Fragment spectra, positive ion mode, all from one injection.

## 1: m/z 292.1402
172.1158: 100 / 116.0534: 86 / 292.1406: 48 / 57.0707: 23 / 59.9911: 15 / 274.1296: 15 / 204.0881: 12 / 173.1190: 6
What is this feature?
Ion formula C13H26NO2S2+; adduct and structure open. RT 1186 s.
Annotated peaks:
  57.0707: C4H9+
  59.9911: CH2NS+
  116.0534: C5H10NS+ (loss of C8H16O2S)
  172.1158: C9H18NS+ (loss of C4H8O2S)
  204.0881: C9H18NS2+ (loss of C4H8O2)
  292.1406: C13H26NO2S2+ (precursor)

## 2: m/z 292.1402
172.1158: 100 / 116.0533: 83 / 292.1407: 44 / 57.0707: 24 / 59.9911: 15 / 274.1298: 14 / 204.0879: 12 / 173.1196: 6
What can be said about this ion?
Ion formula C13H26NO2S2+; adduct and structure open. RT 1187 s.
Annotated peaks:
  57.0707: C4H9+
  59.9911: CH2NS+
  116.0533: C5H10NS+ (loss of C8H16O2S)
  172.1158: C9H18NS+ (loss of C4H8O2S)
  204.0879: C9H18NS2+ (loss of C4H8O2)
  274.1298: C13H24NOS2+ (loss of H2O)
  292.1407: C13H26NO2S2+ (precursor)

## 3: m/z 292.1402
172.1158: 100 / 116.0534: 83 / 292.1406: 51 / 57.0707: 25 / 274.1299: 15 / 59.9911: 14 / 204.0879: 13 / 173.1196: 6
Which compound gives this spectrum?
Ion formula C13H26NO2S2+; adduct and structure open. RT 1187 s.
Annotated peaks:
  57.0707: C4H9+
  59.9911: CH2NS+
  116.0534: C5H10NS+ (loss of C8H16O2S)
  172.1158: C9H18NS+ (loss of C4H8O2S)
  204.0879: C9H18NS2+ (loss of C4H8O2)
  274.1299: C13H24NOS2+ (loss of H2O)
  292.1406: C13H26NO2S2+ (precursor)

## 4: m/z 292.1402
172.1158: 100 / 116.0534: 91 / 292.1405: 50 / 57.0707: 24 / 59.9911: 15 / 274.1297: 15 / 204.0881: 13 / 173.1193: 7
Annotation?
Ion formula C13H26NO2S2+; adduct and structure open. RT 1188 s.
Annotated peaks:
  57.0707: C4H9+
  59.9911: CH2NS+
  116.0534: C5H10NS+ (loss of C8H16O2S)
  172.1158: C9H18NS+ (loss of C4H8O2S)
  204.0881: C9H18NS2+ (loss of C4H8O2)
  292.1405: C13H26NO2S2+ (precursor)

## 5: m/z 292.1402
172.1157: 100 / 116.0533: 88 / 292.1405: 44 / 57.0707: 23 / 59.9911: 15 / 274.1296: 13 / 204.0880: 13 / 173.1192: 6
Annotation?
Ion formula C13H26NO2S2+; adduct and structure open. RT 1189 s.
Annotated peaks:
  57.0707: C4H9+
  59.9911: CH2NS+
  116.0533: C5H10NS+ (loss of C8H16O2S)
  172.1157: C9H18NS+ (loss of C4H8O2S)
  204.0880: C9H18NS2+ (loss of C4H8O2)
  292.1405: C13H26NO2S2+ (precursor)

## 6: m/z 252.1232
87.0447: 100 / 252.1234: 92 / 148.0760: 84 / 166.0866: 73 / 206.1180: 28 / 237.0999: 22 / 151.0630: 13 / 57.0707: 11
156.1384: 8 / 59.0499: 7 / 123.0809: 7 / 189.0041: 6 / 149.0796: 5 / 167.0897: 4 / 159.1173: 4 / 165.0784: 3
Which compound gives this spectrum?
Likely formula C13H17NO4 ([M+H]+, ion C13H18NO4+). Likely class: Benzene and substituted derivatives. RT 1189 s.
Annotated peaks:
  57.0707: C4H9+ (loss of C9H9NO4)
  59.0499: C3H7O+ (loss of C10H11NO3)
  87.0447: C4H7O2+ (loss of C9H11NO2)
  123.0809: C8H11O+ (loss of C5H7NO3)
  148.0760: C9H10NO+ (loss of C4H8O3)
  151.0630: C8H9NO2+•
  166.0866: C9H12NO2+ (loss of C4H6O2)
  206.1180: C12H16NO2+ (loss of CH2O2)
  237.0999: C12H15NO4+•
  252.1234: C13H18NO4+ (precursor)

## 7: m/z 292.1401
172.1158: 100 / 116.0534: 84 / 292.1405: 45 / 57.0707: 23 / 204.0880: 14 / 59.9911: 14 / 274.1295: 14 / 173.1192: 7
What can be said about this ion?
Ion formula C13H26NO2S2+; adduct and structure open. RT 1189 s.
Annotated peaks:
  57.0707: C4H9+
  59.9911: CH2NS+
  116.0534: C5H10NS+ (loss of C8H16O2S)
  172.1158: C9H18NS+ (loss of C4H8O2S)
  204.0880: C9H18NS2+ (loss of C4H8O2)
  292.1405: C13H26NO2S2+ (precursor)

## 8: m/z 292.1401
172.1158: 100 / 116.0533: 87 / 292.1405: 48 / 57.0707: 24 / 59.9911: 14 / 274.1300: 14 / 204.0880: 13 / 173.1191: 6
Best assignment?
Ion formula C13H26NO2S2+; adduct and structure open. RT 1190 s.
Annotated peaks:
  57.0707: C4H9+
  59.9911: CH2NS+
  116.0533: C5H10NS+ (loss of C8H16O2S)
  172.1158: C9H18NS+ (loss of C4H8O2S)
  204.0880: C9H18NS2+ (loss of C4H8O2)
  274.1300: C13H24NOS2+ (loss of H2O)
  292.1405: C13H26NO2S2+ (precursor)

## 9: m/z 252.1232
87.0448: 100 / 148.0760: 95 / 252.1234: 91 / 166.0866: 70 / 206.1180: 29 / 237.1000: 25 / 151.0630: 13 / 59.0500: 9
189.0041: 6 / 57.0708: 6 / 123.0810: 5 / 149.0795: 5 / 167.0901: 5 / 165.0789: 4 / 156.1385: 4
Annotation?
Likely formula C13H17NO4 ([M+H]+, ion C13H18NO4+). Likely class: Benzene and substituted derivatives. RT 1190 s.
Annotated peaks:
  57.0708: C4H9+ (loss of C9H9NO4)
  59.0500: C3H7O+ (loss of C10H11NO3)
  87.0448: C4H7O2+ (loss of C9H11NO2)
  123.0810: C8H11O+ (loss of C5H7NO3)
  148.0760: C9H10NO+ (loss of C4H8O3)
  151.0630: C8H9NO2+•
  166.0866: C9H12NO2+ (loss of C4H6O2)
  206.1180: C12H16NO2+ (loss of CH2O2)
  237.1000: C12H15NO4+•
  252.1234: C13H18NO4+ (precursor)

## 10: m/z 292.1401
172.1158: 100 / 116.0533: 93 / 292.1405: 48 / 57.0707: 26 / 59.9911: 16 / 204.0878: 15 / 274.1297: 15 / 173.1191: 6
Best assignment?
Ion formula C13H26NO2S2+; adduct and structure open. RT 1191 s.
Annotated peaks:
  57.0707: C4H9+
  59.9911: CH2NS+
  116.0533: C5H10NS+ (loss of C8H16O2S)
  172.1158: C9H18NS+ (loss of C4H8O2S)
  204.0878: C9H18NS2+ (loss of C4H8O2)
  292.1405: C13H26NO2S2+ (precursor)

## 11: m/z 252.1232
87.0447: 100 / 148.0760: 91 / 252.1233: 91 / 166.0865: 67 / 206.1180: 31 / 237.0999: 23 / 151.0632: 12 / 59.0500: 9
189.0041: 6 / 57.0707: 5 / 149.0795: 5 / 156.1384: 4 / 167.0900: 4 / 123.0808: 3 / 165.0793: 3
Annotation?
Likely formula C13H17NO4 ([M+H]+, ion C13H18NO4+). Likely class: Benzene and substituted derivatives. RT 1191 s.
Annotated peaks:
  57.0707: C4H9+ (loss of C9H9NO4)
  59.0500: C3H7O+ (loss of C10H11NO3)
  87.0447: C4H7O2+ (loss of C9H11NO2)
  148.0760: C9H10NO+ (loss of C4H8O3)
  151.0632: C8H9NO2+•
  166.0865: C9H12NO2+ (loss of C4H6O2)
  206.1180: C12H16NO2+ (loss of CH2O2)
  237.0999: C12H15NO4+•
  252.1233: C13H18NO4+ (precursor)

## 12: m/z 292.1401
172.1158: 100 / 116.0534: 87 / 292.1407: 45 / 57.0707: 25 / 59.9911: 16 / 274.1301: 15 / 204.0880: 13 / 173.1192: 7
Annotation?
Ion formula C13H26NO2S2+; adduct and structure open. RT 1191 s.
Annotated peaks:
  57.0707: C4H9+
  59.9911: CH2NS+
  116.0534: C5H10NS+ (loss of C8H16O2S)
  172.1158: C9H18NS+ (loss of C4H8O2S)
  204.0880: C9H18NS2+ (loss of C4H8O2)
  274.1301: C13H24NOS2+ (loss of H2O)
  292.1407: C13H26NO2S2+ (precursor)

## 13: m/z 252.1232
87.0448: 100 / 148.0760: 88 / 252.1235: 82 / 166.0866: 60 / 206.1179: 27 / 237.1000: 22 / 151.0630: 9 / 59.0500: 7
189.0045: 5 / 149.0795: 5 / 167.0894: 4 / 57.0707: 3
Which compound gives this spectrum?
Likely formula C13H17NO4 ([M+H]+, ion C13H18NO4+). Likely class: Benzene and substituted derivatives. RT 1191 s.
Annotated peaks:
  59.0500: C3H7O+ (loss of C10H11NO3)
  87.0448: C4H7O2+ (loss of C9H11NO2)
  148.0760: C9H10NO+ (loss of C4H8O3)
  166.0866: C9H12NO2+ (loss of C4H6O2)
  206.1179: C12H16NO2+ (loss of CH2O2)
  237.1000: C12H15NO4+•
  252.1235: C13H18NO4+ (precursor)

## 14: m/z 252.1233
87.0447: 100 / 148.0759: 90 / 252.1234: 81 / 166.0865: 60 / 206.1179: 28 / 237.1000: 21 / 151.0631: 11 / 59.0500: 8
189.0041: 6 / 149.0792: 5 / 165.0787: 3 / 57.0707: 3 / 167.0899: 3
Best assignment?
Likely formula C13H17NO4 ([M+H]+, ion C13H18NO4+). Likely class: Benzene and substituted derivatives. RT 1192 s.
Annotated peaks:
  59.0500: C3H7O+ (loss of C10H11NO3)
  87.0447: C4H7O2+ (loss of C9H11NO2)
  148.0759: C9H10NO+ (loss of C4H8O3)
  151.0631: C8H9NO2+•
  166.0865: C9H12NO2+ (loss of C4H6O2)
  206.1179: C12H16NO2+ (loss of CH2O2)
  237.1000: C12H15NO4+•
  252.1234: C13H18NO4+ (precursor)

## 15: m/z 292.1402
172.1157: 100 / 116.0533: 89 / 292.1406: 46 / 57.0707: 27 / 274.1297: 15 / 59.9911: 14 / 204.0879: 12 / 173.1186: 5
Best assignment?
Ion formula C13H26NO2S2+; adduct and structure open. RT 1192 s.
Annotated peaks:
  57.0707: C4H9+
  59.9911: CH2NS+
  116.0533: C5H10NS+ (loss of C8H16O2S)
  172.1157: C9H18NS+ (loss of C4H8O2S)
  204.0879: C9H18NS2+ (loss of C4H8O2)
  292.1406: C13H26NO2S2+ (precursor)

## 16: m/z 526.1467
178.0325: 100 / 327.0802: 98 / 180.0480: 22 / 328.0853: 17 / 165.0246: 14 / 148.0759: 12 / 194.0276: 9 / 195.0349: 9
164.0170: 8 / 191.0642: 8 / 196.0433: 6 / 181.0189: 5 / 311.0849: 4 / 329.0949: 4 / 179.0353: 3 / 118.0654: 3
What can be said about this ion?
No annotation. RT 1192 s.

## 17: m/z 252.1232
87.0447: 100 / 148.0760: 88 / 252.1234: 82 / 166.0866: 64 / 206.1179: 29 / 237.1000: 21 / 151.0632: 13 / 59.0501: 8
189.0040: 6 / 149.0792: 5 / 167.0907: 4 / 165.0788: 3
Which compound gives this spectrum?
Likely formula C13H17NO4 ([M+H]+, ion C13H18NO4+). Likely class: Benzene and substituted derivatives. RT 1193 s.
Annotated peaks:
  59.0501: C3H7O+ (loss of C10H11NO3)
  87.0447: C4H7O2+ (loss of C9H11NO2)
  148.0760: C9H10NO+ (loss of C4H8O3)
  151.0632: C8H9NO2+•
  166.0866: C9H12NO2+ (loss of C4H6O2)
  206.1179: C12H16NO2+ (loss of CH2O2)
  237.1000: C12H15NO4+•
  252.1234: C13H18NO4+ (precursor)

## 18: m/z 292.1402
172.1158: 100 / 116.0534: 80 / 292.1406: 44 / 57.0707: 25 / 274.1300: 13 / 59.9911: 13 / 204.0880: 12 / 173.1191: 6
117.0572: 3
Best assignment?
Ion formula C13H26NO2S2+; adduct and structure open. RT 1193 s.
Annotated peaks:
  57.0707: C4H9+
  59.9911: CH2NS+
  116.0534: C5H10NS+ (loss of C8H16O2S)
  172.1158: C9H18NS+ (loss of C4H8O2S)
  204.0880: C9H18NS2+ (loss of C4H8O2)
  274.1300: C13H24NOS2+ (loss of H2O)
  292.1406: C13H26NO2S2+ (precursor)

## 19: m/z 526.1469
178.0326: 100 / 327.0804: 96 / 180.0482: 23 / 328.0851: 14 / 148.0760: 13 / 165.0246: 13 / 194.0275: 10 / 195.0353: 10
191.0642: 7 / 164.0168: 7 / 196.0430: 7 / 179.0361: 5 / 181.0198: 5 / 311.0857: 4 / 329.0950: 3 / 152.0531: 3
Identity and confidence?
Unknown. RT 1193 s.

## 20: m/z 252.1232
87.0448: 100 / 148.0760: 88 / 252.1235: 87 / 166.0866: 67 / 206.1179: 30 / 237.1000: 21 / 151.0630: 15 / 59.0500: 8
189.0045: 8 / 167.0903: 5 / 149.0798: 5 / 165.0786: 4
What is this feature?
Likely formula C13H17NO4 ([M+H]+, ion C13H18NO4+). Likely class: Benzene and substituted derivatives. RT 1193 s.
Annotated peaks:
  59.0500: C3H7O+ (loss of C10H11NO3)
  87.0448: C4H7O2+ (loss of C9H11NO2)
  148.0760: C9H10NO+ (loss of C4H8O3)
  151.0630: C8H9NO2+•
  166.0866: C9H12NO2+ (loss of C4H6O2)
  206.1179: C12H16NO2+ (loss of CH2O2)
  237.1000: C12H15NO4+•
  252.1235: C13H18NO4+ (precursor)

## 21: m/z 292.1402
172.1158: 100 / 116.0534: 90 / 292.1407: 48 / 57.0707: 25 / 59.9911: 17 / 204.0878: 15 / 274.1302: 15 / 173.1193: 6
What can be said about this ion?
Ion formula C13H26NO2S2+; adduct and structure open. RT 1193 s.
Annotated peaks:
  57.0707: C4H9+
  59.9911: CH2NS+
  116.0534: C5H10NS+ (loss of C8H16O2S)
  172.1158: C9H18NS+ (loss of C4H8O2S)
  204.0878: C9H18NS2+ (loss of C4H8O2)
  274.1302: C13H24NOS2+ (loss of H2O)
  292.1407: C13H26NO2S2+ (precursor)

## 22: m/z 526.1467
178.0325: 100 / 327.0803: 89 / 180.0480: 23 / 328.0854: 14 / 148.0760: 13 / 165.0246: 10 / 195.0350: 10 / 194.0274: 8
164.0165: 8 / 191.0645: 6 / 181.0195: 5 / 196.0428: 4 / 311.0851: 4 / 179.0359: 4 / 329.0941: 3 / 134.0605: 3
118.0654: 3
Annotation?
Unassigned. RT 1194 s.

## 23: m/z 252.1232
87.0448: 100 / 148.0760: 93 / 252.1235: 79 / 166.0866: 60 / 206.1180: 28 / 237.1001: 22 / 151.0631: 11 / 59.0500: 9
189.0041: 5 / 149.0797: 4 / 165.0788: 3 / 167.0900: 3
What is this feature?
Likely formula C13H17NO4 ([M+H]+, ion C13H18NO4+). Likely class: Benzene and substituted derivatives. RT 1194 s.
Annotated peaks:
  59.0500: C3H7O+ (loss of C10H11NO3)
  87.0448: C4H7O2+ (loss of C9H11NO2)
  148.0760: C9H10NO+ (loss of C4H8O3)
  151.0631: C8H9NO2+•
  166.0866: C9H12NO2+ (loss of C4H6O2)
  206.1180: C12H16NO2+ (loss of CH2O2)
  237.1001: C12H15NO4+•
  252.1235: C13H18NO4+ (precursor)

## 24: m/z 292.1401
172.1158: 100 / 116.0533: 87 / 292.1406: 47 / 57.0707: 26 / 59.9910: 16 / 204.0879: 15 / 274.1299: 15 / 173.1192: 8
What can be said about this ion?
Ion formula C13H26NO2S2+; adduct and structure open. RT 1194 s.
Annotated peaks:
  57.0707: C4H9+
  59.9910: CH2NS+
  116.0533: C5H10NS+ (loss of C8H16O2S)
  172.1158: C9H18NS+ (loss of C4H8O2S)
  204.0879: C9H18NS2+ (loss of C4H8O2)
  274.1299: C13H24NOS2+ (loss of H2O)
  292.1406: C13H26NO2S2+ (precursor)

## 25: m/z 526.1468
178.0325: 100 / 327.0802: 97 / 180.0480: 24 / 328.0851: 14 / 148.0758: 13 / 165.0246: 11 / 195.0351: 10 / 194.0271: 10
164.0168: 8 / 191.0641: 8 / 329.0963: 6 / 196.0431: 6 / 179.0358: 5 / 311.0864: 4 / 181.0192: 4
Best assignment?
Formula only (level 4): C27H20FN7O2S, [M+H]+. RT 1194 s.
Annotated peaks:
  191.0641: C10H11N2S+
  329.0963: C18H10FN6+ (loss of C9H11NO2S)

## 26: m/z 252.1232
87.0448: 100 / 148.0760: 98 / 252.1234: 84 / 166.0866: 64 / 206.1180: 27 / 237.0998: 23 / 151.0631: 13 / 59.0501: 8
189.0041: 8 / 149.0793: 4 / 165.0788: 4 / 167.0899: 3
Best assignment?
Likely formula C13H17NO4 ([M+H]+, ion C13H18NO4+). Likely class: Benzene and substituted derivatives. RT 1195 s.
Annotated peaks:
  59.0501: C3H7O+ (loss of C10H11NO3)
  87.0448: C4H7O2+ (loss of C9H11NO2)
  148.0760: C9H10NO+ (loss of C4H8O3)
  151.0631: C8H9NO2+•
  166.0866: C9H12NO2+ (loss of C4H6O2)
  206.1180: C12H16NO2+ (loss of CH2O2)
  252.1234: C13H18NO4+ (precursor)

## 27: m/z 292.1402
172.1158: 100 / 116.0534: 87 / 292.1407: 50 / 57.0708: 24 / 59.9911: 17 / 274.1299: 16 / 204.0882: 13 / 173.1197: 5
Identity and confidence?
Ion formula C13H26NO2S2+; adduct and structure open. RT 1195 s.
Annotated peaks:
  57.0708: C4H9+
  59.9911: CH2NS+
  116.0534: C5H10NS+ (loss of C8H16O2S)
  172.1158: C9H18NS+ (loss of C4H8O2S)
  204.0882: C9H18NS2+ (loss of C4H8O2)
  274.1299: C13H24NOS2+ (loss of H2O)
  292.1407: C13H26NO2S2+ (precursor)

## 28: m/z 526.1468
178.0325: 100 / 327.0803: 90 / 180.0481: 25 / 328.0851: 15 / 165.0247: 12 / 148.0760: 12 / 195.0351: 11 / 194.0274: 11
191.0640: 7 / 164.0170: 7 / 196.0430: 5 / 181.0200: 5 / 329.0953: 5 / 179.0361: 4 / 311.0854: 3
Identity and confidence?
Unassigned. RT 1195 s.

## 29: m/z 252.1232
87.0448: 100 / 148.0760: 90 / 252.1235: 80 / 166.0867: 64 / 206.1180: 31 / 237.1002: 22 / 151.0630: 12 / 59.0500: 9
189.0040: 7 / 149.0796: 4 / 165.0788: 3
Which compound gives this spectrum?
Likely formula C13H17NO4 ([M+H]+, ion C13H18NO4+). Likely class: Benzene and substituted derivatives. RT 1195 s.
Annotated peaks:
  59.0500: C3H7O+ (loss of C10H11NO3)
  87.0448: C4H7O2+ (loss of C9H11NO2)
  148.0760: C9H10NO+ (loss of C4H8O3)
  151.0630: C8H9NO2+•
  166.0867: C9H12NO2+ (loss of C4H6O2)
  206.1180: C12H16NO2+ (loss of CH2O2)
  237.1002: C12H15NO4+•
  252.1235: C13H18NO4+ (precursor)

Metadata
Source given for the study: environmental samples
This injection: method: hydroxyl derivatization
Project: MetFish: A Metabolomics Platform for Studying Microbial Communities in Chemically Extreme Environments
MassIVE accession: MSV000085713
